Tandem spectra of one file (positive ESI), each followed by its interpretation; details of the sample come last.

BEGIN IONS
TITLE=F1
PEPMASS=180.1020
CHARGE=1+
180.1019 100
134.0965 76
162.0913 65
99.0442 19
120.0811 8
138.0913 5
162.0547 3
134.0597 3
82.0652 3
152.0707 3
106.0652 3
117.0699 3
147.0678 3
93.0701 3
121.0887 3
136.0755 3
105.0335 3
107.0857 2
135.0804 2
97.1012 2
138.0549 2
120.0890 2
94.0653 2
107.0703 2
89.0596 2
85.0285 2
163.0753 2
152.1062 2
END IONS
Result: C10H14NO2+; most likely C10H13NO2 as [M+H]+. No structure assigned. RT = 848 s.
Peaks: m/z 82.0652 C5H8N+; m/z 99.0442 C5H7O2+; m/z 106.0652 C7H8N+; m/z 120.0811 C8H10N+; m/z 134.0597 C8H8NO+; m/z 134.0965 C9H12N+; m/z 138.0913 C8H12NO+; m/z 152.0707 C8H10NO2+; m/z 162.0913 C10H12NO+; m/z 180.1019 C10H14NO2+ (precursor)

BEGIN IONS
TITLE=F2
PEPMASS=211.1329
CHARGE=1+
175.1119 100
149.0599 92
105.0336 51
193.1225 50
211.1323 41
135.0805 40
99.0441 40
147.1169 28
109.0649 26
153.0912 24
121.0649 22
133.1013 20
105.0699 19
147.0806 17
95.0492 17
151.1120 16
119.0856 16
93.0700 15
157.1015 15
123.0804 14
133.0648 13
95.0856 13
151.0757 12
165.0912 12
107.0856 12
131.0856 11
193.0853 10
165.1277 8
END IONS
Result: Composition C12H19O3+; not identified further. RT = 847 s.
Peaks: m/z 93.0700 C7H9+; m/z 95.0492 C6H7O+; m/z 95.0856 C7H11+; m/z 99.0441 C5H7O2+; m/z 105.0336 C7H5O+; m/z 105.0699 C8H9+; m/z 107.0856 C8H11+; m/z 109.0649 C7H9O+; m/z 119.0856 C9H11+; m/z 121.0649 C8H9O+; m/z 131.0856 C10H11+; m/z 133.0648 C9H9O+; m/z 135.0805 C9H11O+; m/z 147.0806 C10H11O+; m/z 147.1169 C11H15+; m/z 149.0599 C9H9O2+; m/z 151.0757 C9H11O2+; m/z 151.1120 C10H15O+; m/z 153.0912 C9H13O2+; m/z 157.1015 C12H13+; m/z 165.0912 C10H13O2+; m/z 165.1277 C11H17O+; m/z 175.1119 C12H15O+; m/z 193.1225 C12H17O2+; m/z 211.1323 C12H19O3+ (precursor)

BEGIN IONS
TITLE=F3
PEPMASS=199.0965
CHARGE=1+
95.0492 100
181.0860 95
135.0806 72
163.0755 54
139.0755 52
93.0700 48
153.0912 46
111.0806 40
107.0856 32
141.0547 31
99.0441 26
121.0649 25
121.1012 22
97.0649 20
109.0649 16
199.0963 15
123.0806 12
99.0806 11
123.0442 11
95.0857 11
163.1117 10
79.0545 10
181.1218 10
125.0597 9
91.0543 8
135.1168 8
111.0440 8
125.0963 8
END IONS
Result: Composition C10H15O4+; not identified further. RT = 845 s.
Peaks: m/z 79.0545 C6H7+; m/z 91.0543 C7H7+; m/z 93.0700 C7H9+; m/z 95.0492 C6H7O+; m/z 95.0857 C7H11+; m/z 97.0649 C6H9O+; m/z 99.0441 C5H7O2+; m/z 99.0806 C6H11O+; m/z 107.0856 C8H11+; m/z 109.0649 C7H9O+; m/z 111.0440 C6H7O2+; m/z 111.0806 C7H11O+; m/z 121.0649 C8H9O+; m/z 123.0442 C7H7O2+; m/z 125.0597 C7H9O2+; m/z 125.0963 C8H13O+; m/z 135.0806 C9H11O+; m/z 139.0755 C8H11O2+; m/z 141.0547 C7H9O3+; m/z 153.0912 C9H13O2+; m/z 163.0755 C10H11O2+; m/z 181.0860 C10H13O3+; m/z 199.0963 C10H15O4+ (precursor)

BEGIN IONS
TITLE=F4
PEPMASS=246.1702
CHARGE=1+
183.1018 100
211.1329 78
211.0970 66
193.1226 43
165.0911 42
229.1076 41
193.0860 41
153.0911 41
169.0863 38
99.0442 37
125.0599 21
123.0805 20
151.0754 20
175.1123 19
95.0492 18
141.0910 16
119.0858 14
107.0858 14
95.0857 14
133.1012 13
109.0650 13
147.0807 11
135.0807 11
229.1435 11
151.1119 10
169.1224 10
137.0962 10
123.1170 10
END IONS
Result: C12H24NO4+; most likely C12H20O4 as [M+NH4]+. No structure assigned. RT = 848 s.
Peaks: m/z 95.0492 C6H7O+; m/z 95.0857 C7H11+; m/z 99.0442 C5H7O2+; m/z 107.0858 C8H11+; m/z 109.0650 C7H9O+; m/z 119.0858 C9H11+; m/z 123.1170 C9H15+; m/z 125.0599 C7H9O2+; m/z 135.0807 C9H11O+; m/z 137.0962 C9H13O+; m/z 141.0910 C8H13O2+; m/z 147.0807 C10H11O+; m/z 151.0754 C9H11O2+; m/z 151.1119 C10H15O+; m/z 153.0911 C9H13O2+; m/z 165.0911 C10H13O2+; m/z 169.0863 C9H13O3+; m/z 169.1224 C10H17O2+; m/z 175.1123 C12H15O+; m/z 183.1018 C10H15O3+; m/z 193.1226 C12H17O2+; m/z 211.1329 C12H19O3+; m/z 229.1435 C12H21O4+

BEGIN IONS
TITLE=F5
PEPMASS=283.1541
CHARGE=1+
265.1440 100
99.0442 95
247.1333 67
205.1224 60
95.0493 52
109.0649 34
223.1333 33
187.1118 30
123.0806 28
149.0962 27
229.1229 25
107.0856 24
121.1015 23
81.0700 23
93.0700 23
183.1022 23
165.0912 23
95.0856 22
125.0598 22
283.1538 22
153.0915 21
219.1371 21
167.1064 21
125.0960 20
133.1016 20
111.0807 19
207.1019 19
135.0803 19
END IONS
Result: Composition C15H23O5+; not identified further. RT = 846 s.
Peaks: m/z 81.0700 C6H9+; m/z 93.0700 C7H9+; m/z 95.0493 C6H7O+; m/z 95.0856 C7H11+; m/z 99.0442 C5H7O2+; m/z 107.0856 C8H11+; m/z 109.0649 C7H9O+; m/z 111.0807 C7H11O+; m/z 125.0598 C7H9O2+; m/z 125.0960 C8H13O+; m/z 135.0803 C9H11O+; m/z 149.0962 C10H13O+; m/z 153.0915 C9H13O2+; m/z 165.0912 C10H13O2+; m/z 167.1064 C10H15O2+; m/z 183.1022 C10H15O3+; m/z 187.1118 C13H15O+; m/z 205.1224 C13H17O2+; m/z 207.1019 C12H15O3+; m/z 219.1371 C14H19O2+; m/z 223.1333 C13H19O3+; m/z 229.1229 C15H17O2+; m/z 247.1333 C15H19O3+; m/z 265.1440 C15H21O4+; m/z 283.1538 C15H23O5+ (precursor)

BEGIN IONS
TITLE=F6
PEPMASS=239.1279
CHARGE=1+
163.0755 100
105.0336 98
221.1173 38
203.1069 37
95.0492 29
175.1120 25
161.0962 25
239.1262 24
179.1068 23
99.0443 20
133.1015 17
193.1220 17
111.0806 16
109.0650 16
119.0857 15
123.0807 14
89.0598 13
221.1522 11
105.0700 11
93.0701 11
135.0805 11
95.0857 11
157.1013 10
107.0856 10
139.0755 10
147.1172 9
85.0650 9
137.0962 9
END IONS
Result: C13H19O4+; most likely C13H18O4 as [M+H]+. No structure assigned. RT = 844 s.
Peaks: m/z 85.0650 C5H9O+; m/z 89.0598 C4H9O2+; m/z 93.0701 C7H9+; m/z 95.0492 C6H7O+; m/z 95.0857 C7H11+; m/z 99.0443 C5H7O2+; m/z 105.0336 C7H5O+; m/z 105.0700 C8H9+; m/z 107.0856 C8H11+; m/z 109.0650 C7H9O+; m/z 111.0806 C7H11O+; m/z 119.0857 C9H11+; m/z 135.0805 C9H11O+; m/z 137.0962 C9H13O+; m/z 139.0755 C8H11O2+; m/z 147.1172 C11H15+; m/z 157.1013 C12H13+; m/z 161.0962 C11H13O+; m/z 163.0755 C10H11O2+; m/z 175.1120 C12H15O+; m/z 179.1068 C11H15O2+; m/z 193.1220 C12H17O2+; m/z 203.1069 C13H15O2+; m/z 221.1173 C13H17O3+; m/z 239.1262 C13H19O4+ (precursor)

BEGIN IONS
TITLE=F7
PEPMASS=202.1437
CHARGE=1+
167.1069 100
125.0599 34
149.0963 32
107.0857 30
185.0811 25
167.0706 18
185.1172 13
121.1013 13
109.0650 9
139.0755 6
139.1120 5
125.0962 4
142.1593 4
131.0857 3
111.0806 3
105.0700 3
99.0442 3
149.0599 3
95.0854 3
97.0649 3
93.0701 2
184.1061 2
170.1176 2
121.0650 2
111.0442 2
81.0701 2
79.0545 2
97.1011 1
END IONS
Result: C10H20NO3+; most likely C10H16O3 as [M+NH4]+. No structure assigned. RT = 846 s.
Peaks: m/z 107.0857 C8H11+; m/z 109.0650 C7H9O+; m/z 125.0599 C7H9O2+; m/z 139.0755 C8H11O2+; m/z 139.1120 C9H15O+; m/z 149.0963 C10H13O+; m/z 167.1069 C10H15O2+; m/z 185.1172 C10H17O3+

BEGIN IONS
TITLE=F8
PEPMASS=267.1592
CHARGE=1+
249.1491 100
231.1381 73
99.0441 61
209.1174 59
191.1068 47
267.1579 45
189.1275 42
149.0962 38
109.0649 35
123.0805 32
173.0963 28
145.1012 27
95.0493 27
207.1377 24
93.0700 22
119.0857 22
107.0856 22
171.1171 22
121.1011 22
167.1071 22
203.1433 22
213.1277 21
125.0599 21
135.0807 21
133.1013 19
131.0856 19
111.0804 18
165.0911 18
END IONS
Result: Composition C15H23O4+; not identified further. RT = 848 s.
Peaks: m/z 93.0700 C7H9+; m/z 95.0493 C6H7O+; m/z 99.0441 C5H7O2+; m/z 107.0856 C8H11+; m/z 109.0649 C7H9O+; m/z 111.0804 C7H11O+; m/z 119.0857 C9H11+; m/z 125.0599 C7H9O2+; m/z 131.0856 C10H11+; m/z 135.0807 C9H11O+; m/z 145.1012 C11H13+; m/z 149.0962 C10H13O+; m/z 165.0911 C10H13O2+; m/z 167.1071 C10H15O2+; m/z 171.1171 C13H15+; m/z 173.0963 C12H13O+; m/z 189.1275 C13H17O+; m/z 191.1068 C12H15O2+; m/z 203.1433 C14H19O+; m/z 207.1377 C13H19O2+; m/z 209.1174 C12H17O3+; m/z 213.1277 C15H17O+; m/z 231.1381 C15H19O2+; m/z 249.1491 C15H21O3+; m/z 267.1579 C15H23O4+ (precursor)

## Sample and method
Source given for the study: environmental samples
Acquired on: Q Exactive
Study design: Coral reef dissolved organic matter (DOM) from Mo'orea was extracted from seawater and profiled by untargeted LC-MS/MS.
Setting: coral reef, Mo'orea
Method: Q Exactive LC-MS/MS, PPL extract
Material: seawater DOM (PPL extract)
Data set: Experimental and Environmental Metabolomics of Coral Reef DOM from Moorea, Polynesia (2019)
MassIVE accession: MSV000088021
